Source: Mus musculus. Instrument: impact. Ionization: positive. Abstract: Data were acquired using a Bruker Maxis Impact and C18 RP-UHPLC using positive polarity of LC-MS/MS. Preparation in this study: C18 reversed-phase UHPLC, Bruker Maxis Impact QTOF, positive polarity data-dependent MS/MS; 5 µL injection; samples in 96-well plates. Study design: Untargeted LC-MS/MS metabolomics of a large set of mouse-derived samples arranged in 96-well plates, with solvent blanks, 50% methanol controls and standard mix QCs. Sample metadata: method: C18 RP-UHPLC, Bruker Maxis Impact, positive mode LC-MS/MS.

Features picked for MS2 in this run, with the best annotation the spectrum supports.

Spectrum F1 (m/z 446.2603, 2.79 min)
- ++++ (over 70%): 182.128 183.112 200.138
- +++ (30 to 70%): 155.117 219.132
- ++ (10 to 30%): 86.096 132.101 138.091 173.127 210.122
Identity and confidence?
C19H36N5O7+; most likely C19H35N5O7 as [M+H]+. No structure assigned. Estimated probability 0.96.
Ranked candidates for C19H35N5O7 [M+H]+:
CC(C)CC(NC(=O)C(CO)NC(=O)C(NC(=O)C(N)CCC(N)=O)C(C)C)C(=O)O (in silico): 0.07
CCC(C)C(NC(=O)C(CO)NC(=O)C(NC(=O)C(N)CCC(N)=O)C(C)C)C(=O)O (in silico): 0.04
other: 0.89

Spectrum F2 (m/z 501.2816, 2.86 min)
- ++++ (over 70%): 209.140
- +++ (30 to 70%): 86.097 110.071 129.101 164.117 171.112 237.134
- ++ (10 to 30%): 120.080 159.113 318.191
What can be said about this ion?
C25H37N6O5+; most likely C25H36N6O5 as [M+H]+. No structure assigned. Class: Polypeptides. Estimated probability 0.93.
Ranked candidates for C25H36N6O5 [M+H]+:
CC(C)C(NC(=O)C(N)Cc1cnc[nH]1)C(=O)NC(C(=O)NC(Cc1ccccc1)C(=O)O)C(C)C (in silico): 0.13
other: 0.87

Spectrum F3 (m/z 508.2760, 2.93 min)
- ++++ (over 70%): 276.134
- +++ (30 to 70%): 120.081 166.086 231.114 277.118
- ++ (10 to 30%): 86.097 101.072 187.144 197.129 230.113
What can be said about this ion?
Peaks explained: 277.118 C14H17N2O4+, 276.134 C14H18N3O3+, 166.086 C9H12NO2+. C24H38N5O7+; most likely C24H37N5O7 as [M+H]+. No structure assigned. Estimated probability 0.97.
Ranked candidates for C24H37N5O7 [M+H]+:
CCC(C)C(N)C(=O)NC(C(=O)NC(CCC(N)=O)C(=O)NC(Cc1ccccc1)C(=O)O)C(C)O (in silico): 0.13
CC(C)CC(N)C(=O)NC(C(=O)NC(CCC(N)=O)C(=O)NC(Cc1ccccc1)C(=O)O)C(C)O (in silico): 0.04
other: 0.83

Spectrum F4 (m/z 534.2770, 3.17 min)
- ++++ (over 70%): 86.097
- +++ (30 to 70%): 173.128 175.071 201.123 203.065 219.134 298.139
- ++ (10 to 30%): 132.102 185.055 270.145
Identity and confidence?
C22H40N5O10+; most likely C22H39N5O10 as [M+H]+. No structure assigned. Estimated probability 0.97.

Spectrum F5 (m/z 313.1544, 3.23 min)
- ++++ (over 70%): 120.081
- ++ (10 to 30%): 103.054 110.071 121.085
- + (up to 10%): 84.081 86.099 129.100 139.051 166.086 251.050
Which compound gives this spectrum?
[M+H]+ of C18H20N2O3: Phe-Phe, NC(Cc1ccccc1)C(=O)NC(Cc1ccccc1)C(=O)O, or an isomer much like it. Class: Carboxylic acids and derivatives. Estimated probability 0.93.
Ranked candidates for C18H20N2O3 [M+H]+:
Phe-Phe, NC(Cc1ccccc1)C(=O)NC(Cc1ccccc1)C(=O)O: 0.93
other: 0.07

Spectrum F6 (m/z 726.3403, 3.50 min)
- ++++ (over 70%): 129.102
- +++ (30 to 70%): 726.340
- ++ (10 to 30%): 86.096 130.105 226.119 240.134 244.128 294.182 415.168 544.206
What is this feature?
Ion C39H45FN7O6+; neutral C39H44FN7O6, RDBE 21; structure open.

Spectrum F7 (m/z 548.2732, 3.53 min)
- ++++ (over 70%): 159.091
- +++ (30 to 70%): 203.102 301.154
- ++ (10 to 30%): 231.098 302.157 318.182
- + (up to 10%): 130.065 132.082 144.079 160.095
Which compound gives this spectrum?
C26H38N5O8+; most likely C26H37N5O8 as [M+H]+. No structure assigned. Class: Polypeptides. Estimated probability 0.98.

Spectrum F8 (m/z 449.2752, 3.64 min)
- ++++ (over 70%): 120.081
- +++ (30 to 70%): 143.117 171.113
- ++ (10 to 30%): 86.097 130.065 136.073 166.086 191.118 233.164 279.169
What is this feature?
C23H37N4O5+; most likely C23H36N4O5 as [M+H]+. No structure assigned. Class: Polypeptides. Estimated probability 0.94.

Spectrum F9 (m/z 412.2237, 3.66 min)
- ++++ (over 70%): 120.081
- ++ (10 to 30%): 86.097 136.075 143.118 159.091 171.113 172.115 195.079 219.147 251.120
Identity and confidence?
Assigned ions: 171.113 C8H15N2O2+, 159.091 C10H11N2+, 143.118 C7H15N2O+, 136.075 C8H10NO+, 86.097 C5H12N+. C23H30N3O4+; most likely C23H29N3O4 as [M+H]+. No structure assigned. Estimated probability 0.91.
Ranked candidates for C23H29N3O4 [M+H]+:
Val-Phe-Phe, CC(C)C(N)C(=O)NC(Cc1ccccc1)C(=O)NC(Cc1ccccc1)C(=O)O: 0.11
Phe-Phe-Val, CC(C)C(NC(=O)C(Cc1ccccc1)NC(=O)C(N)Cc1ccccc1)C(=O)O: 0.07
Phe-Val-Phe, CC(C)C(NC(=O)C(N)Cc1ccccc1)C(=O)NC(Cc1ccccc1)C(=O)O: 0.05
other: 0.77

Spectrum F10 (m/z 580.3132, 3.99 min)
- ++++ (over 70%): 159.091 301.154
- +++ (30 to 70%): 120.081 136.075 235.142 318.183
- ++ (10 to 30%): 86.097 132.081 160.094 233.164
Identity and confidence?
C31H42N5O6+; most likely C31H41N5O6 as [M+H]+. No structure assigned. Class: Polypeptides. Estimated probability 0.93.
Ranked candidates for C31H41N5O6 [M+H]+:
CC(C)CC(NC(=O)C(Cc1c[nH]c2ccccc12)NC(=O)C(NC(=O)C(N)Cc1ccc(O)cc1)C(C)C)C(=O)O (in silico): 0.07
CCC(C)C(NC(=O)C(Cc1c[nH]c2ccccc12)NC(=O)C(NC(=O)C(N)Cc1ccc(O)cc1)C(C)C)C(=O)O (in silico): 0.04
other: 0.89

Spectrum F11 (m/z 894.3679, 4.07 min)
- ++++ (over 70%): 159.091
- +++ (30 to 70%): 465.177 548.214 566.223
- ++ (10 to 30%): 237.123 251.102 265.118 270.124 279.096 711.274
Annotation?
C46H52N7O12+; most likely C46H51N7O12 as [M+H]+. No structure assigned. Class: Polypeptides. Estimated probability 0.98.
Ranked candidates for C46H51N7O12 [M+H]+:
CC(O)C(NC(=O)C(Cc1c[nH]c2ccccc12)NC(=O)C(Cc1ccc(O)cc1)NC(=O)C(N)CC(=O)O)C(=O)NC(Cc1ccc(O)cc1)C(=O)NC(Cc1ccccc1)C(=O)O (in silico): 0.21
other: 0.79

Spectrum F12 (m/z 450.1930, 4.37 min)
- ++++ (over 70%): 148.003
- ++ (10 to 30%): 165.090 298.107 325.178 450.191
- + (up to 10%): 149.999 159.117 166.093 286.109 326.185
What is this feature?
Main product ions: 325.178 C19H26NaO3+, 298.107 C12H21NNaO4S+, 165.090 C10H13O2+, 159.117 C12H15+. C21H33NNaO6S+; most likely C21H33NO6S as [M+Na]+. No structure assigned. Estimated probability 0.94.
Ranked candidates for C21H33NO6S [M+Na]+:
Cc1c(C)c2c(c(C)c1O)CCC(C)(CCCC(C)C(=O)NCCS(=O)(=O)O)O2 (in silico): 0.19
other: 0.81

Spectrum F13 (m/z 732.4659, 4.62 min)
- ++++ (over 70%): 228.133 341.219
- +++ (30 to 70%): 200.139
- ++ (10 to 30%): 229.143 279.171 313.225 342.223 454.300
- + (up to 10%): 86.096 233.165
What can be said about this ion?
C37H62N7O8+; most likely C37H61N7O8 as [M+H]+. No structure assigned. Class: Carboxylic acids and derivatives. Estimated probability 0.97.

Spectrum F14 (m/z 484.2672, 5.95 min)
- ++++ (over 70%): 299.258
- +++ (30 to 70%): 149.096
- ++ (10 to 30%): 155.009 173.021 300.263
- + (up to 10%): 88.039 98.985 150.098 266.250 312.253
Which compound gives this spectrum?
Fragments: 299.258 C18H35O3+, 173.021 C3H10O6P+, 155.009 C3H8O5P+, 149.096 C10H13O+. The ion is C21H43NO9P+. Class: Glycerophospholipids. Estimated probability 1.00.

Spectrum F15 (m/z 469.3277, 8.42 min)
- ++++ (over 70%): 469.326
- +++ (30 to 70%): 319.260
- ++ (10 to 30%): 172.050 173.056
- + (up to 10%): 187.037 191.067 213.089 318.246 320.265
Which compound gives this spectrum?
C28H46NaO4+; most likely C28H46O4 as [M+Na]+. No structure assigned. Class: Prenol lipids. Another ion of the same compound would help confirm this. Estimated probability 0.92.

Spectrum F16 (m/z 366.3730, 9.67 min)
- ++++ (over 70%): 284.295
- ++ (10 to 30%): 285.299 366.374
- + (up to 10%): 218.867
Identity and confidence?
The ion is C24H48NO+. Estimated probability 0.99.
Ranked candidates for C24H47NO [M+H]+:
N-cyclohexyloctadecanamide, CCCCCCCCCCCCCCCCCC(=O)NC1CCCCC1: 0.22
N-cyclohexyl-7-ethyl-2-pentylundecanamide, CCCCCC(CCCCC(CC)CCCC)C(=O)NC1CCCCC1: 0.05
N-(3-ethylcyclobutyl)octadecanamide, CCCCCCCCCCCCCCCCCC(=O)NC1CC(CC)C1: 0.03
other: 0.70
